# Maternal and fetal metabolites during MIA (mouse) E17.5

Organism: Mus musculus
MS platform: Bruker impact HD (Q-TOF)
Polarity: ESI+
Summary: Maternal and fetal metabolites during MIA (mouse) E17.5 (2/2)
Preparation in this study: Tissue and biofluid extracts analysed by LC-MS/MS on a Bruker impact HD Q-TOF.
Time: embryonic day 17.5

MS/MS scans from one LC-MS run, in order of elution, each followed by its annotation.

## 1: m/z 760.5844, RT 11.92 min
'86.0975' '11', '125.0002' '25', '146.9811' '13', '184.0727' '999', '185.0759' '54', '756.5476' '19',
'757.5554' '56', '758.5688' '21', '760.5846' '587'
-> Level 3: PC 34:1 | C42H82NO8P | [M+H]+. Sum composition; the individual chains are not resolved.
Peak formulas, by exact mass: 760.5846: C42H83NO8P+ precursor; 184.0727: C5H15NO4P+

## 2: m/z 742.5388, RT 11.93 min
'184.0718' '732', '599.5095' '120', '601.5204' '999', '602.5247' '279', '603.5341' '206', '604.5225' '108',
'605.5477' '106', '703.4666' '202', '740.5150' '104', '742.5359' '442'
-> Composition C41H77NO8P+; not identified further. Likely class: Glycerophospholipids. Confidence 0.99.
Peak formulas, by exact mass: 742.5359: C41H77NO8P+ precursor; 605.5477: C39H73O4+; 603.5341: C39H71O4+; 601.5204: C39H69O4+; 184.0718: C5H15NO4P+

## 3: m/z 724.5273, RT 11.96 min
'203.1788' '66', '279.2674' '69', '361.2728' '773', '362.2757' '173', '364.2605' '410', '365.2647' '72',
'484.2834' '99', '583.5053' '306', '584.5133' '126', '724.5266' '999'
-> Composition C41H75NO7P+; not identified further. Likely class: Glycerophospholipids. Confidence 1.00.
Peak formulas, by exact mass: 724.5266: C41H75NO7P+ precursor; 584.5133: C35H71NO3P+; 583.5053: C39H67O3+; 361.2728: C23H37O3+; 279.2674: C19H35O+; 203.1788: C15H23+

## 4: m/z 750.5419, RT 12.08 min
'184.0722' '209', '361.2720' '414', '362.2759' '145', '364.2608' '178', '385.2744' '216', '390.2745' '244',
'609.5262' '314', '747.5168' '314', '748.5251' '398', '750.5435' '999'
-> Composition C43H77NO7P+; not identified further. Likely class: Glycerophospholipids. Confidence 0.98.
Peak formulas, by exact mass: 750.5435: C43H77NO7P+ precursor; 390.2745: C20H41NO4P+; 361.2720: C23H37O3+; 184.0722: C5H15NO4P+

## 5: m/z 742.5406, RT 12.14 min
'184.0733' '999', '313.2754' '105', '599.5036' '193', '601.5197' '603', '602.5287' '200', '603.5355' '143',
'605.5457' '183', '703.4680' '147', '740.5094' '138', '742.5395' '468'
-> Composition C41H77NO8P+; not identified further. Confidence 0.99.
Peak formulas, by exact mass: 742.5395: C41H77NO8P+ precursor; 605.5457: C39H73O4+; 603.5355: C39H71O4+; 601.5197: C39H69O4+; 599.5036: C39H67O4+; 313.2754: C22H35N+•; 184.0733: C5H15NO4P+

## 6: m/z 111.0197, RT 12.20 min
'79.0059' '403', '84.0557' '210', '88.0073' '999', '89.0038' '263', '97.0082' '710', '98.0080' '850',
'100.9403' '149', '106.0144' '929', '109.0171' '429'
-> Not annotated.

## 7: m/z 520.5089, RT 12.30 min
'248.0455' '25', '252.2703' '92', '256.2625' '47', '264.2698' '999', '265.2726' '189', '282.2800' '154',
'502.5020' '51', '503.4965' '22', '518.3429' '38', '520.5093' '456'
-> Precursor ion composition C34H66NO2+; no structure assigned.
Peak formulas, by exact mass: 520.5093: C34H66NO2+ precursor; 256.2625: C16H34NO+

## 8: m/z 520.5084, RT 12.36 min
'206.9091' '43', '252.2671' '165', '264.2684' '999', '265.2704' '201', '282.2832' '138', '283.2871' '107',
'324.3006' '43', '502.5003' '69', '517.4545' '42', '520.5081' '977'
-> ceramide; Cer 18:1;O2/16:0; C34H67NO3; [M+H-H2O]+. Double-bond positions are not determined.
Peak formulas, by exact mass: 520.5081: C34H66NO2+ precursor; 264.2684: C18H34N+; 252.2671: C17H34N+

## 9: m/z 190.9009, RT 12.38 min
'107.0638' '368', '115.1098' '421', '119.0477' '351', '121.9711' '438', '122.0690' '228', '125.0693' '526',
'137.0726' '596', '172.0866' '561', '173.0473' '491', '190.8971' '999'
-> No confident match or formula.

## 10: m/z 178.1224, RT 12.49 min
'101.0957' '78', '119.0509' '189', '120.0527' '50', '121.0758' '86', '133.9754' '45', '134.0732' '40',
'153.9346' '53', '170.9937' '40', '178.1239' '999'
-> Unassigned.

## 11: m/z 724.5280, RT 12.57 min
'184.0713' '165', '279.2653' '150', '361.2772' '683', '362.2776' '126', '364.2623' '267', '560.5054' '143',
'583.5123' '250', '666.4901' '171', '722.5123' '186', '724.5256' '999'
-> Composition C41H75NO7P+; not identified further. Likely class: Glycerophospholipids. Confidence 0.99.
Peak formulas, by exact mass: 724.5256: C41H75NO7P+ precursor; 364.2623: C25H34NO+; 361.2772: C26H35N+•; 184.0713: C9H12O4+•

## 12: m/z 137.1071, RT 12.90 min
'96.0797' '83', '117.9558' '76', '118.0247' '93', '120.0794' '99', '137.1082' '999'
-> Composition C8H13N2+; not identified further. Confidence 0.99.
Peak formulas, by exact mass: 137.1082: C8H13N2+ precursor; 120.0794: C8H10N+ (NH3 lost); 96.0797: C6H10N+ (C2H3N lost)

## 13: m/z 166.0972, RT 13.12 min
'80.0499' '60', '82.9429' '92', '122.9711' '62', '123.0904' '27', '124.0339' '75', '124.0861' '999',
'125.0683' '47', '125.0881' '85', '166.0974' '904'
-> Likely formula C8H11N3O ([M+H]+, ion C8H12N3O+). Confidence 0.97.
Structure candidates for C8H11N3O [M+H]+, most likely first: 5% N-(4,6-dimethylpyrimidin-2-yl)acetamide, CC(=O)Nc1nc(C)cc(C)n1; 5% N-(2,5-dimethylpyrimidin-4-yl)acetamide, CC(=O)Nc1nc(C)ncc1C (in silico); 90% something else
Peak formulas, by exact mass: 166.0974: C8H12N3O+ precursor; 124.0861: C6H10N3+ (C2H2O lost); 80.0499: C5H6N+ (C3H6N2O lost)

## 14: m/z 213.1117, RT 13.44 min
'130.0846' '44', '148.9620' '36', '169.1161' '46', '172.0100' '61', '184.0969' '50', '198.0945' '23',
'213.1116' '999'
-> Unknown.

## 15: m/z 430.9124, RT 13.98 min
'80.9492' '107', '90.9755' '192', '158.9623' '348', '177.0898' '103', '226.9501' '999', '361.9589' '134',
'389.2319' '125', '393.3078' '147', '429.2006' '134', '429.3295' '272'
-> No annotation.

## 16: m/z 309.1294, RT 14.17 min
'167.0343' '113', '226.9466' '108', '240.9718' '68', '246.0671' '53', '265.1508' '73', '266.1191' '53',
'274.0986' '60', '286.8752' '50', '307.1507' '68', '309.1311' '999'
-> No confident match or formula.

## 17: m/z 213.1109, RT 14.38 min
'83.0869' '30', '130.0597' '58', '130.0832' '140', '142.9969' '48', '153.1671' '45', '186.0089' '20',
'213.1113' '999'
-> No confident match or formula.

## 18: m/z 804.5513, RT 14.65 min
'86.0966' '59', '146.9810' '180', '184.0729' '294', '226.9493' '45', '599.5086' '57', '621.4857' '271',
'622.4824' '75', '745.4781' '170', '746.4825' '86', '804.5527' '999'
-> Composition C44H80NNaO8P+; not identified further. Likely class: Glycerophospholipids. Confidence 0.98.
Peak formulas, by exact mass: 804.5527: C44H80NNaO8P+ precursor; 746.4825: C41H72NaO8P+•; 745.4781: C41H71NaO8P+ (C3H9N lost); 146.9810: C2H5NaO4P+; 86.0966: C5H12N+
